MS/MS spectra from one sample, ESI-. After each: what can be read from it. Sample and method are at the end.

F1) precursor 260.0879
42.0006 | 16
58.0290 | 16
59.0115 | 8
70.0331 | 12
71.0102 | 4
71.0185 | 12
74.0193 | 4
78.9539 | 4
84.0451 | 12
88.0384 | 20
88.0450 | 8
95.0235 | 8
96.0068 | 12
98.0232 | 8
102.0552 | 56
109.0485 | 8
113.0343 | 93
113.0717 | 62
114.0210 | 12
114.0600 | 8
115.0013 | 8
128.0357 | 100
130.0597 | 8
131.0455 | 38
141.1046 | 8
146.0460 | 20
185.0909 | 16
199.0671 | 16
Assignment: Composition C9H14N3O6-; not identified further. Class: Carboxylic acids and derivatives. (p = 1.00). RT 7.2 min.
Peak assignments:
  58.0290 C2H4NO-
  84.0451 C4H6NO-
  102.0552 C4H8NO2-
  113.0343 C4H5N2O2-
  113.0717 C5H9N2O-
  128.0357 C5H6NO3-
  131.0455 C4H7N2O3-
  146.0460 C5H8NO4-

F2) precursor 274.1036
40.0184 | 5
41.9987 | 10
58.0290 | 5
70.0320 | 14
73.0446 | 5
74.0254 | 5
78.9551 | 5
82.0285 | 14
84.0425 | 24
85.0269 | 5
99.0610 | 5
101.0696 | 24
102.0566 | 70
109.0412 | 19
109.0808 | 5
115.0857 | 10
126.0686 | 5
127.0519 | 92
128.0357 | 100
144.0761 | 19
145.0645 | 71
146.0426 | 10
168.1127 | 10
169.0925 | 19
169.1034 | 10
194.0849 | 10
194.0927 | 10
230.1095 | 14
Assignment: Composition C10H16N3O6-; not identified further. Class: Carboxylic acids and derivatives. (p = 0.98). RT 7.2 min.
Peak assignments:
  40.0184 C2H2N-
  41.9987 CNO-
  58.0290 C2H4NO-
  74.0254 C2H4NO2-
  102.0566 C4H8NO2-
  109.0412 C5H5N2O-
  127.0519 C5H7N2O2-
  128.0357 C5H6NO3-
  194.0927 C9H12N3O2- (CH4O4 lost)

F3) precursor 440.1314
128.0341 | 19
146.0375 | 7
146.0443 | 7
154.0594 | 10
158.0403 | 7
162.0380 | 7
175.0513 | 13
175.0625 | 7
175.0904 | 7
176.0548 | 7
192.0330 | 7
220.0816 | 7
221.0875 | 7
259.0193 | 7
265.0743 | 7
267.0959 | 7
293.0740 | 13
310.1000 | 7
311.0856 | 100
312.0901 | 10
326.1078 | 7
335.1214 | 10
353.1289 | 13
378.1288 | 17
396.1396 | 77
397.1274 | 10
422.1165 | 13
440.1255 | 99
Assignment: C19H19N7O6, [M-H]-: folic acid or an isomer (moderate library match). N=c1nc(O)c2nc(CNc3ccc(C(=O)NC(CCC(=O)O)C(=O)O)cc3)cnc2[nH]1. RT 7.2 min.
Peak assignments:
  128.0341 C5H6NO3-
  175.0513 C9H7N2O2-
  293.0740 C11H11N5O5-•
  311.0856 C11H13N5O6-•
  396.1396 C18H18N7O4- (CO2 lost)

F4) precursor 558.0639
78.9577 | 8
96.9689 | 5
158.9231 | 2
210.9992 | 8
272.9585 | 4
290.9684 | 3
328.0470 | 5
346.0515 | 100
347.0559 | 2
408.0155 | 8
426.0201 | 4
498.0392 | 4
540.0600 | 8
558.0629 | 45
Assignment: C15H23N5O14P2, seen as [M-H]-. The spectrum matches Adenosine 5'-diphosphoribose, Nc1ncnc2c1ncn2C1OC(COP(=O)(O)OP(=O)(O)OCC(O)C(O)C(O)C=O)C(O)C1O (MSI level 2). RT 7.3 min.
Peak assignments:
  96.9689 H2O4P- dihydrogen phosphate
  498.0392 C13H18N5O12P2- (C2H4O2 lost)
  558.0629 C15H22N5O14P2- precursor

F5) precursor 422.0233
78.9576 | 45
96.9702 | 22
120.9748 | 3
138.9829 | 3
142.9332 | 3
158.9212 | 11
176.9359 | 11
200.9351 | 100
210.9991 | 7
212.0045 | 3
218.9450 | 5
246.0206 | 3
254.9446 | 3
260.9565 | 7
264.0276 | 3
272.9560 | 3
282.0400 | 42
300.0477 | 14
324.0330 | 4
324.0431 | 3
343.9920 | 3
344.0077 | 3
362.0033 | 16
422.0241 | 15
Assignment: Composition C10H18NO13P2-; not identified further. Class: Organooxygen compounds. (p = 0.95). RT 7.3 min.
Peak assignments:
  96.9702 H2O4P-
  200.9351 C2H3O7P2-
  218.9450 C2H5O8P2-
  260.9565 C4H7O9P2-
  300.0477 C8H15NO9P-
  362.0033 C8H14NO11P2- (C2H4O2 lost)
  422.0241 C10H18NO13P2- precursor

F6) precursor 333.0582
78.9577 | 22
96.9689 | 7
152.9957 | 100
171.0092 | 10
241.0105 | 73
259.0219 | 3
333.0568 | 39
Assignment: Ion C9H18O11P-, likely [M-H]- of C9H19O11P; structure open. Class: Glycerophospholipids. (p = 1.00). RT 7.3 min.
Chance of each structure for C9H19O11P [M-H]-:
  0.49 Glycerylphosphoinositol, O=P(O)(OCC(O)CO)OC1C(O)C(O)C(O)C(O)C1O
  0.07 O=P(O)(OCC(O)CO)OC1OC(CO)C(O)C(O)C1O
  0.03 O=P(O)(OC(CO)CO)OC1C(O)C(O)C(O)C(O)C1O (in silico)
  0.41 not listed
Peak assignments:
  96.9689 H2O4P-
  152.9957 C3H6O5P-
  241.0105 C6H10O8P- (C3H8O3 lost)
  333.0568 C9H18O11P- precursor

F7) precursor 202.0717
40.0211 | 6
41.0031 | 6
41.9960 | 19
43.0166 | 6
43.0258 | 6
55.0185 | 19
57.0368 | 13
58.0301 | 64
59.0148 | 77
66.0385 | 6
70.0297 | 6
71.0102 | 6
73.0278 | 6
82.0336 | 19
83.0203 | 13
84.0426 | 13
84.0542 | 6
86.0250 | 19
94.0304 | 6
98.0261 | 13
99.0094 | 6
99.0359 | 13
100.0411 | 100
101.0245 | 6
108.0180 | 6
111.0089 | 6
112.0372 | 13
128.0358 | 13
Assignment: Composition C8H12NO5-; not identified further. (p = 1.00). RT 7.4 min.
Peak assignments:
  41.0031 C2HO-
  55.0185 C3H3O-
  58.0301 C2H4NO-
  59.0148 C2H3O2-
  70.0297 C3H4NO-
  86.0250 C3H4NO2-
  94.0304 C5H4NO-
  99.0094 C4H3O3-
  100.0411 C4H6NO2-
  101.0245 C4H5O3-
  111.0089 C5H3O3- (C3H9NO2 lost)
  128.0358 C5H6NO3- (C3H6O2 lost)

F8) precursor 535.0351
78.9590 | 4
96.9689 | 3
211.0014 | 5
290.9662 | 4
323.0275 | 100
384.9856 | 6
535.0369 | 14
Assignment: Composition C14H21N2O16P2-; not identified further. Class: Pyrimidine nucleotides. (p = 1.00). RT 7.4 min.
Peak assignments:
  78.9590 O3P-
  211.0014 C5H8O7P-
  384.9856 C9H11N2O11P2-
  535.0369 C14H21N2O16P2- precursor

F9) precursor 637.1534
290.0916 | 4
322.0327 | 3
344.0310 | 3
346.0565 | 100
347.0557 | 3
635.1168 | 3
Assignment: Ion C21H30N6O15P-, likely [M-H]- of C21H31N6O15P; structure open. Class: Purine nucleotides. (p = 0.95). RT 7.5 min.
Chance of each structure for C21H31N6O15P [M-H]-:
  0.17 CC(=O)NC1C(O)CC(OP(=O)(O)OCC2OC(n3cnc4c(N)ncnc43)C(O)C2O)(C(=O)O)OC1C(O)C(O)CO (in silico)
  0.83 not listed

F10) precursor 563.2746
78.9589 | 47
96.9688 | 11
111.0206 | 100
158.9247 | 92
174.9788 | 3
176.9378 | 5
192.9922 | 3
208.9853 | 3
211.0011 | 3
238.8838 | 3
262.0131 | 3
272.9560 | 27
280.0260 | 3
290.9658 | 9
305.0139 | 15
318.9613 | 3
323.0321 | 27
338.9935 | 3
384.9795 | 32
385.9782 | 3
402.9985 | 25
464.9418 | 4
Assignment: Unassigned. RT 7.5 min.

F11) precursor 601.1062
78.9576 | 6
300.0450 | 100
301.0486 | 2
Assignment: Composition C16H31N2O18P2-; not identified further. Class: Organooxygen compounds. (p = 0.98). RT 7.7 min.
Chance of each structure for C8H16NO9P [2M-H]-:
  0.30 N-Acetyl-D-Glucosamine 6-Phosphate, CC(=O)NC1C(O)OC(COP(=O)(O)O)C(O)C1O
  0.05 CC(=O)NC(C=O)C(O)C(OP(=O)(O)O)C(O)CO
  0.03 CC(=O)NC(C=O)C(O)C(O)C(O)COP(=O)(O)O
  0.62 not listed

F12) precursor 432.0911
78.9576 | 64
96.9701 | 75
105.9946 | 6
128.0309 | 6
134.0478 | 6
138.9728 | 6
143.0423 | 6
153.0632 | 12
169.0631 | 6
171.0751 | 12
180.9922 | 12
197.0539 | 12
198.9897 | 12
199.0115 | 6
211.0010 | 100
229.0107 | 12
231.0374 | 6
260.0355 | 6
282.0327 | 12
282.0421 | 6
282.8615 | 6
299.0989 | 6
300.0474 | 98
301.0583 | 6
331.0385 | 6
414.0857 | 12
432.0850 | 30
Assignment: Ion C13H23NO13P-, likely [M-H]- of C13H24NO13P; structure open. Class: Organooxygen compounds. (p = 0.92). RT 7.7 min.
Peak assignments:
  96.9701 H2O4P-
  169.0631 C5H14O4P-
  180.9922 C7H4NO3P-•
  211.0010 C5H8O7P-
  229.0107 C5H10O8P-
  299.0989 C10H19O10-
  300.0474 C8H15NO9P-

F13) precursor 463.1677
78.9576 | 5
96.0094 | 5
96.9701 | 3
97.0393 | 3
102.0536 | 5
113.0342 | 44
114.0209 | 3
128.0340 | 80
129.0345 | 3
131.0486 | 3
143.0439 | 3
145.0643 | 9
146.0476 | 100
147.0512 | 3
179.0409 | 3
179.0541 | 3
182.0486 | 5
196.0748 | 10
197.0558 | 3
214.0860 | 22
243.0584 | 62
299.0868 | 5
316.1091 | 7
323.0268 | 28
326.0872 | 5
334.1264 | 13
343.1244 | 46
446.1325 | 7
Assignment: Ion C17H27N4O11-, likely [M-H]- of C17H28N4O11; structure open. (p = 0.92). RT 7.7 min.
Chance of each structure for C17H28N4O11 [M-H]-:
  0.11 CC(=O)NC1C(NC(=O)CC(N)C(=O)NC(CCC(=O)O)C(=O)O)OC(CO)C(O)C1O (in silico)
  0.89 not listed
Peak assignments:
  96.0094 C4H2NO2-
  146.0476 C8H6N2O-•
  214.0860 C13H12NO2-
  243.0584 C4H11N4O8-
  299.0868 C12H15N2O7-
  326.0872 C14H16NO8-

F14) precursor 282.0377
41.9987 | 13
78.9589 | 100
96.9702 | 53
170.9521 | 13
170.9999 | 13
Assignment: Composition C8H13NO8P-; not identified further. Another ion of the same compound would help confirm this. (p = 0.95). RT 7.7 min.
Peak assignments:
  41.9987 CNO-
  78.9589 O3P-
  96.9702 H2O4P-

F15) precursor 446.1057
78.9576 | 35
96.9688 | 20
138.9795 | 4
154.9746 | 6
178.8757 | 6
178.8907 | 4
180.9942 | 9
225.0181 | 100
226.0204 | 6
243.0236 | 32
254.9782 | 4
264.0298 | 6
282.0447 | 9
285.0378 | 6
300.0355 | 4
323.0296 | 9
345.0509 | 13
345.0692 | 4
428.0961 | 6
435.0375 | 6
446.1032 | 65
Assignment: Ion C14H25NO13P-, likely [M-H]- of C14H26NO13P; structure open. Class: Organooxygen compounds. (p = 0.93). RT 7.7 min.
Peak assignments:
  96.9688 H2O4P-
  154.9746 C2H4O6P-
  282.0447 C8H12NO10-
  285.0378 C8H14O9P-
  428.0961 C14H23NO12P- (H2O lost)
  446.1032 C14H25NO13P- precursor

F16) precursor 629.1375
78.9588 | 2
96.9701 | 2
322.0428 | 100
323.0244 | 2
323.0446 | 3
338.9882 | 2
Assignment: Ion C20H30N4O17P-, likely [M-H]- of C20H31N4O17P; structure open. (p = 0.97). RT 7.7 min.
Chance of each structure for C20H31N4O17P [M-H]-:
  0.49 CMP-N-glycoloyl-beta-neuraminic acid, Nc1ccn(C2OC(COP(=O)(O)OC3(C(=O)O)CC(O)C(NC(=O)CO)C(C(O)C(O)CO)O3)C(O)C2O)c(=O)n1
  0.04 Nc1ccn(C2OC(COP(=O)(O)OCC(O)C(O)C3OC(O)(C(=O)O)CC(O)C3NC(=O)CO)C(O)C2O)c(=O)n1
  0.03 CC(=O)NC1C(O)CC(OOP(=O)(O)OCC2OC(n3ccc(N)nc3=O)C(O)C2O)(C(=O)O)OC1C(O)C(O)CO
  0.44 not listed

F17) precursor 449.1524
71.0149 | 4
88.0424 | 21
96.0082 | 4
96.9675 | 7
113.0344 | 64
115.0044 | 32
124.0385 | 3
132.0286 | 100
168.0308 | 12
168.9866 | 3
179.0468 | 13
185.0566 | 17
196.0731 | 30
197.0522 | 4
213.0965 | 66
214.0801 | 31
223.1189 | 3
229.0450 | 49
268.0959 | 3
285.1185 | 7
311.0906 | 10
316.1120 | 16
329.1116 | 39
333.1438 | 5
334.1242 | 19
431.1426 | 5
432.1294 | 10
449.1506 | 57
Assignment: Ion C16H25N4O11-, likely [M-H]- of C16H26N4O11; structure open. (p = 0.99). RT 7.8 min.
Chance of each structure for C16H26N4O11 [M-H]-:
  0.12 CC(=O)NC1C(NC(=O)CC(N)C(=O)NC(CC(=O)O)C(=O)O)OC(CO)C(O)C1O (in silico)
  0.88 not listed
Peak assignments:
  96.0082 C4H2NO2-
  113.0344 C4H5N2O2-
  115.0044 C4H3O4-
  168.0308 C7H6NO4-
  179.0468 C8H7N2O3-
  185.0566 C7H9N2O4-
  196.0731 C8H10N3O3-
  229.0450 C8H9N2O6-
  334.1242 C12H20N3O8-
  431.1426 C16H23N4O10- (H2O lost)
  449.1506 C16H25N4O11- precursor

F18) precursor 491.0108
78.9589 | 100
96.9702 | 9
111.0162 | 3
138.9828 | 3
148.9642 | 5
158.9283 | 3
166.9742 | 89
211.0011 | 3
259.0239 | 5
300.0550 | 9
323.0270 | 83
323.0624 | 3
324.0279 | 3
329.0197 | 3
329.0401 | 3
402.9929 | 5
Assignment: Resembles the [M-H]- spectrum of UDP-xylose (O=c1ccn(C2OC(COP(=O)(O)OP(=O)(O)OC3OCC(O)C(O)C3O)C(O)C2O)c(=O)[nH]1, m/z 535.0372); the precursor differs by -C2H4O. So [M-H]- of C12H18N2O15P2. Treat the relationship as a lead only. RT 7.8 min.
Peak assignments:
  78.9589 O3P-
  96.9702 H2O4P-
  148.9642 C3H2O5P-
  166.9742 C3H4O6P-
  211.0011 C5H8O7P-

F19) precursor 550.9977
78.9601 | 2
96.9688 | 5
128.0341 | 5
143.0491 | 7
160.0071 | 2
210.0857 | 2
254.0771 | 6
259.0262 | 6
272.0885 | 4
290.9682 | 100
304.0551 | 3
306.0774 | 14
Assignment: Ion C11H22O19P3-, likely [M-H]- of C11H23O19P3; structure open. Class: Organooxygen compounds. (p = 0.94). RT 7.9 min.
Chance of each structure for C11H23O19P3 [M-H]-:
  0.04 O=P(O)(O)OC1OC(COP(=O)(O)OP(=O)(O)OC2OC(CO)C(O)C(O)C2O)C(O)C1O (in silico)
  0.03 O=P(O)(O)OC1C(O)C(O)C(O)C(O)C1OP(=O)(O)OC1C(O)C(O)C(O)C1OP(=O)(O)O (in silico)
  0.03 O=P(O)(O)OC1C(O)C(O)C(O)C(OP(=O)(O)OC2C(O)C(O)C(O)C2OP(=O)(O)O)C1O (in silico)
  0.90 not listed
Peak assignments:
  96.9688 H2O4P-
  143.0491 C10H7O-
  290.9682 C5H9O10P2-

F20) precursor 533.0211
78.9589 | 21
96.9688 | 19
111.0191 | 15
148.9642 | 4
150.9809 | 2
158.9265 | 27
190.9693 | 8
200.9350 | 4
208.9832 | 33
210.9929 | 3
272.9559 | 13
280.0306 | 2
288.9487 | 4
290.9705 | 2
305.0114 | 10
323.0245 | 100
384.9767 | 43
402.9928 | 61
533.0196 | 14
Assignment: Composition C14H19N2O16P2-; not identified further. (p = 1.00). RT 7.9 min.
Peak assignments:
  78.9589 O3P-
  96.9688 H2O4P-
  111.0191 C4H3N2O2-
  305.0114 C5H9N2O13-
  323.0245 C10H11O12-
  533.0196 C14H19N2O16P2- precursor

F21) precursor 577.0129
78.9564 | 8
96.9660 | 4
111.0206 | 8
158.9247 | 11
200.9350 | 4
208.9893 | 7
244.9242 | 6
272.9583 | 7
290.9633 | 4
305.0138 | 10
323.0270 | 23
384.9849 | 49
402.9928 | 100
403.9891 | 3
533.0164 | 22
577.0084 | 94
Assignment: Ion C15H19N2O18P2-, likely [M-H]- of C15H20N2O18P2; structure open. Class: Pyrimidine nucleotides. (p = 0.99). RT 7.9 min.
Chance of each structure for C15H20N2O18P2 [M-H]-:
  0.15 O=C(O)C1OC(OP(=O)(O)OP(=O)(O)OCC2OC(n3ccc(=O)[nH]c3=O)C(O)C2O)C(O)C(O)C1=O (in silico)
  0.85 not listed
Peak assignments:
  244.9242 C3H3O9P2-
  577.0084 C15H19N2O18P2- precursor

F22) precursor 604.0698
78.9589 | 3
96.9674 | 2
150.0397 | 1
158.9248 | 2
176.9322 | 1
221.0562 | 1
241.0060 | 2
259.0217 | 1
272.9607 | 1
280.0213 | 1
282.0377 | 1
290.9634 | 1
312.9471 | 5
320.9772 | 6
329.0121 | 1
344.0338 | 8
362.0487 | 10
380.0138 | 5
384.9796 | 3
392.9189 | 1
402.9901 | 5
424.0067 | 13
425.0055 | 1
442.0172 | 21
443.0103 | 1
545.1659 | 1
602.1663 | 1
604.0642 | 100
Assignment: Formula C16H25N5O16P2, ion [M-H]-. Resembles Guanosine diphosphate mannose (Nc1nc(=O)c2ncn(C3OC(COP(=O)(O)OP(=O)(O)OC4OC(CO)C(O)C(O)C4O)C(O)C3O)c2[nH]1) but not peak for peak; possibly an isomer. Class: Nucleosides, nucleotides, and analogues > Purine nucleotides. RT 7.9 min.
Peak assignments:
  78.9589 O3P-
  150.0397 C4H8NO5-
  424.0067 C10H12N5O10P2-
  442.0172 C10H14N5O11P2-
  604.0642 C16H24N5O16P2- precursor

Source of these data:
Source: Homo sapiens
Instrument: ABI Sciex 6600 TripleTOF
Study design: Untargeted metabolomics of wild-type and circLARP2-deficient (CRISPR knockout) PLC hepatocellular carcinoma cells. The study asks how loss of this circular RNA changes cellular metabolism and lipid content.
Strain: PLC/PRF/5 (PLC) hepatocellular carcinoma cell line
Material: Cultured cells
Genotype: circLARP2 knockout
Sample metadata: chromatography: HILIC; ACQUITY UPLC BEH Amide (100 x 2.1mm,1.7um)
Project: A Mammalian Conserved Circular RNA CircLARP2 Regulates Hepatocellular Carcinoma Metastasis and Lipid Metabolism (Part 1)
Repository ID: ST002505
